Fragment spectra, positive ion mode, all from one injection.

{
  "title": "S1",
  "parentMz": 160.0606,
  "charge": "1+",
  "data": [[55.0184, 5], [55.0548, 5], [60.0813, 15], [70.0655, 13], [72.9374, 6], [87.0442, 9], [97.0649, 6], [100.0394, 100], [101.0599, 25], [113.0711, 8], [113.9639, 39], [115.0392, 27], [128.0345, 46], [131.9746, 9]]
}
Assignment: C6H10NO4+; most likely C6H9NO4 as [M+H]+. No structure assigned. Observed at 0.5 min.
Ranked candidates for C6H9NO4 [M+H]+: COC(=O)CCC(=O)C(N)=O (in silico) 17%; none of these 83%
Peak assignments: m/z 55.0184 C3H3O+; m/z 55.0548 C4H7+; m/z 60.0813 C3H10N+ (loss of C3O4); m/z 70.0655 C4H8N+ (loss of C2H2O4); m/z 87.0442 C4H7O2+ (loss of C2H3NO2); m/z 100.0394 C4H6NO2+ (loss of C2H4O2); m/z 101.0599 C5H9O2+ (loss of CHNO2); m/z 115.0392 C5H7O3+ (loss of CH3NO); m/z 128.0345 C5H6NO3+ (loss of CH4O)

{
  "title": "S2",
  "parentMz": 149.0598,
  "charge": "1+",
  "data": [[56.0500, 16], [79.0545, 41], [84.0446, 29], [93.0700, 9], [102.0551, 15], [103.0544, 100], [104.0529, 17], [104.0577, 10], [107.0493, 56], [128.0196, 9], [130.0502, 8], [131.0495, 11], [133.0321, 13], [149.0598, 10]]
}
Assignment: C9H9O2+; most likely C9H8O2 as [M+H]+. No structure assigned. Observed at 0.5 min.
Peak assignments: m/z 79.0545 C6H7+ (loss of C3H2O2); m/z 93.0700 C7H9+ (loss of C2O2); m/z 103.0544 C8H7+ (loss of CH2O2); m/z 107.0493 C7H7O+ (loss of C2H2O); m/z 131.0495 C9H7O+ (loss of H2O); m/z 149.0598 C9H9O2+ (precursor)

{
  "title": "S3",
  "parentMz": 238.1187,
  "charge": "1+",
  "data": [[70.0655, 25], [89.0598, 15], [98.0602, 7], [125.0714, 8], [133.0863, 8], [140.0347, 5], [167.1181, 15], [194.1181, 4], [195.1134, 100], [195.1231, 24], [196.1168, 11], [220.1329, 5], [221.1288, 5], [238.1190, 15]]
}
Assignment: Ion formula C11H16N3O3+; adduct and structure open. Observed at 0.6 min.
Peak assignments: m/z 70.0655 C4H8N+; m/z 98.0602 C5H8NO+; m/z 125.0714 C6H9N2O+; m/z 140.0347 C6H6NO3+ (loss of C5H10N2); m/z 167.1181 C9H15N2O+ (loss of C2HNO2); m/z 195.1134 C10H15N2O2+ (loss of HNCO); m/z 238.1190 C11H16N3O3+ (precursor)

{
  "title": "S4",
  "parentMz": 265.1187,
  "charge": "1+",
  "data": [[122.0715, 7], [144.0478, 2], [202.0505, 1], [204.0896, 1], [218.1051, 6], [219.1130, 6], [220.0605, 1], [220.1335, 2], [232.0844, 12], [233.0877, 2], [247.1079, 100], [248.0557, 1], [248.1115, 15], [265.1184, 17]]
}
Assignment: C13H17N2O4+; most likely C13H16N2O4 as [M+H]+. No structure assigned. Observed at 0.7 min.
Ranked candidates for C13H16N2O4 [M+H]+: COc1cc2c(cc1O)NC(O)C1CCCN1C2=O 19%; Cc1c(CO)c2c(n1C)C(=O)C=C(NCCO)C2=O 5%; none of these 76%
Peak assignments: m/z 219.1130 C12H15N2O2+ (loss of CH2O2); m/z 232.0844 C12H12N2O3+•; m/z 247.1079 C13H15N2O3+ (loss of H2O); m/z 265.1184 C13H17N2O4+ (precursor)

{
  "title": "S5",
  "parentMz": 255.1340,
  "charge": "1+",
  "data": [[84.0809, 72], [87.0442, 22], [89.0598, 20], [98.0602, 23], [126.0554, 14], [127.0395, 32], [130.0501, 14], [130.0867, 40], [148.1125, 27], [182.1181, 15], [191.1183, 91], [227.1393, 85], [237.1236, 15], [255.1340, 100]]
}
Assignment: Ion formula C12H19N2O4+; adduct and structure open. Observed at 0.8 min.
Peak assignments: m/z 84.0809 C5H10N+; m/z 87.0442 C4H7O2+; m/z 89.0598 C4H9O2+; m/z 98.0602 C5H8NO+; m/z 126.0554 C6H8NO2+; m/z 127.0395 C6H7O3+; m/z 130.0501 C5H8NO3+; m/z 130.0867 C6H12NO2+; m/z 148.1125 C10H14N+; m/z 182.1181 C10H16NO2+ (loss of C2H3NO2); m/z 191.1183 C11H15N2O+ (loss of CH2O2 + H2O); m/z 227.1393 C11H19N2O3+ (loss of CO); m/z 237.1236 C12H17N2O3+ (loss of H2O); m/z 255.1340 C12H19N2O4+ (precursor)

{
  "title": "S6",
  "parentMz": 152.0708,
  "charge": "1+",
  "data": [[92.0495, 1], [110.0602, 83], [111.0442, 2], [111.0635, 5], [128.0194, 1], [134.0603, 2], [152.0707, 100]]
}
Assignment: Ion formula C8H10NO2+; adduct and structure open. Observed at 0.8 min.
Peak assignments: m/z 110.0602 C6H8NO+ (loss of C2H2O); m/z 152.0707 C8H10NO2+ (precursor)

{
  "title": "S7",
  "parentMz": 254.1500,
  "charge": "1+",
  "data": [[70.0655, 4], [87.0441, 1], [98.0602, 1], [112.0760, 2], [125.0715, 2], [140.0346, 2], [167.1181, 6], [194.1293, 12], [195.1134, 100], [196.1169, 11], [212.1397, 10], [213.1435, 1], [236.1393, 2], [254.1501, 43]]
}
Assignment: Ion formula C12H20N3O3+; adduct and structure open. Class: Carboxylic acids and derivatives. Observed at 0.8 min.
Peak assignments: m/z 167.1181 C9H15N2O+ (loss of C3H5NO2); m/z 194.1293 C10H16N3O+ (loss of C2H4O2); m/z 195.1134 C10H15N2O2+ (loss of C2H5NO); m/z 212.1397 C10H18N3O2+ (loss of C2H2O); m/z 254.1501 C12H20N3O3+ (precursor)

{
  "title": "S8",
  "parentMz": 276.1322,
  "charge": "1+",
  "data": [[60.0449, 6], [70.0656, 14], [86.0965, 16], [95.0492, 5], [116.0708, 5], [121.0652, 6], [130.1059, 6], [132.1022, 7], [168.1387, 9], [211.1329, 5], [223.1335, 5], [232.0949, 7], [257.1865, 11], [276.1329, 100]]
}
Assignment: C12H19N3NaO3+; most likely C12H19N3O3 as [M+Na]+. No structure assigned. Class: Carboxylic acids and derivatives. This ion alone may not settle the call. Observed at 0.8 min.
Peak assignments: m/z 60.0449 C2H6NO+; m/z 70.0656 C4H8N+; m/z 86.0965 C5H12N+; m/z 95.0492 C6H7O+; m/z 116.0708 C5H10NO2+; m/z 121.0652 C8H9O+; m/z 132.1022 C6H14NO2+; m/z 168.1387 C10H18NO+; m/z 232.0949 C11H15NNaO3+ (loss of CH4N2); m/z 276.1329 C12H19N3NaO3+ (precursor)

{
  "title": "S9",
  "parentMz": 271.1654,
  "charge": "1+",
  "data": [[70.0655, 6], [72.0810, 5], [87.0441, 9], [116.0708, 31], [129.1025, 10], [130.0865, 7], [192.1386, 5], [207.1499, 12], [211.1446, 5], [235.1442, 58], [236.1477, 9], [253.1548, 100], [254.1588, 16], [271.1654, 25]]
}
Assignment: C13H23N2O4+; most likely C13H22N2O4 as [M+H]+. No structure assigned. Observed at 0.9 min.
Peak assignments: m/z 70.0655 C4H8N+; m/z 72.0810 C4H10N+; m/z 87.0441 C4H7O2+; m/z 116.0708 C5H10NO2+; m/z 129.1025 C6H13N2O+; m/z 130.0865 C6H12NO2+; m/z 192.1386 C12H18NO+ (loss of CH5NO3); m/z 207.1499 C12H19N2O+ (loss of CH2O2 + H2O); m/z 211.1446 C11H19N2O2+ (loss of C2H4O2); m/z 235.1442 C13H19N2O2+ (loss of 2 H2O); m/z 253.1548 C13H21N2O3+ (loss of H2O); m/z 271.1654 C13H23N2O4+ (precursor)

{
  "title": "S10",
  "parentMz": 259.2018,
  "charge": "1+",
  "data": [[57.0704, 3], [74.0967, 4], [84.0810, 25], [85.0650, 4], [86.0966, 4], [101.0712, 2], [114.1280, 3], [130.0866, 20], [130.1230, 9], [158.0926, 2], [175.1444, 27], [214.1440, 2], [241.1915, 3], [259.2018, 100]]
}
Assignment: C13H27N2O3+; most likely C13H26N2O3 as [M+H]+. No structure assigned. Class: Carboxylic acids and derivatives. Observed at 0.9 min.
Peak assignments: m/z 57.0704 C4H9+; m/z 74.0967 C4H12N+; m/z 84.0810 C5H10N+; m/z 85.0650 C5H9O+; m/z 86.0966 C5H12N+; m/z 101.0712 C4H9N2O+; m/z 114.1280 C7H16N+; m/z 130.0866 C6H12NO2+; m/z 130.1230 C7H16NO+; m/z 175.1444 C8H19N2O2+ (loss of C5H8O); m/z 214.1440 C11H20NO3+ (loss of C2H7N); m/z 241.1915 C13H25N2O2+ (loss of H2O); m/z 259.2018 C13H27N2O3+ (precursor)

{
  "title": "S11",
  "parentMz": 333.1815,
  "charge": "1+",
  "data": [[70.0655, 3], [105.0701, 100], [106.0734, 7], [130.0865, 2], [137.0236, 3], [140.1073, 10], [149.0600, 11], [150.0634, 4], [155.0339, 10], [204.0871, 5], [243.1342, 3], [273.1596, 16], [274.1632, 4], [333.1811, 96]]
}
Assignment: Ion formula probably C18H25N2O4+. Observed at 0.9 min.
Peak assignments: m/z 105.0701 C8H9+; m/z 140.1073 C8H14NO+; m/z 149.0600 C9H9O2+; m/z 155.0339 C7H7O4+; m/z 273.1596 C16H21N2O2+ (loss of C2H4O2); m/z 333.1811 C18H25N2O4+ (precursor)

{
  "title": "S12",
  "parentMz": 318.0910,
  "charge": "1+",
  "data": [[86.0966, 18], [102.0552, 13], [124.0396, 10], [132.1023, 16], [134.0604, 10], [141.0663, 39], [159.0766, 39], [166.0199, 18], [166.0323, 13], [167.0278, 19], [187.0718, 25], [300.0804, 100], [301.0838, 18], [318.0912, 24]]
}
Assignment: C15H16N3O3S+; most likely C15H15N3O3S as [M+H]+. No structure assigned. Observed at 0.9 min.
Peak assignments: m/z 102.0552 C4H8NO2+; m/z 124.0396 C6H6NO2+; m/z 134.0604 C8H8NO+; m/z 141.0663 C6H9N2O2+; m/z 159.0766 C6H11N2O3+; m/z 166.0199 C7H6N2OS+•; m/z 166.0323 C8H8NOS+; m/z 167.0278 C7H7N2OS+; m/z 300.0804 C15H14N3O2S+ (loss of H2O); m/z 318.0912 C15H16N3O3S+ (precursor)

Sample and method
Organism: Homo sapiens
Mass spectrometer: Q Exactive
Study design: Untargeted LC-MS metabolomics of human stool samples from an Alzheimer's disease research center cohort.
Run details: material: stool
Study: U19 Stanford ADRC Samples
MassIVE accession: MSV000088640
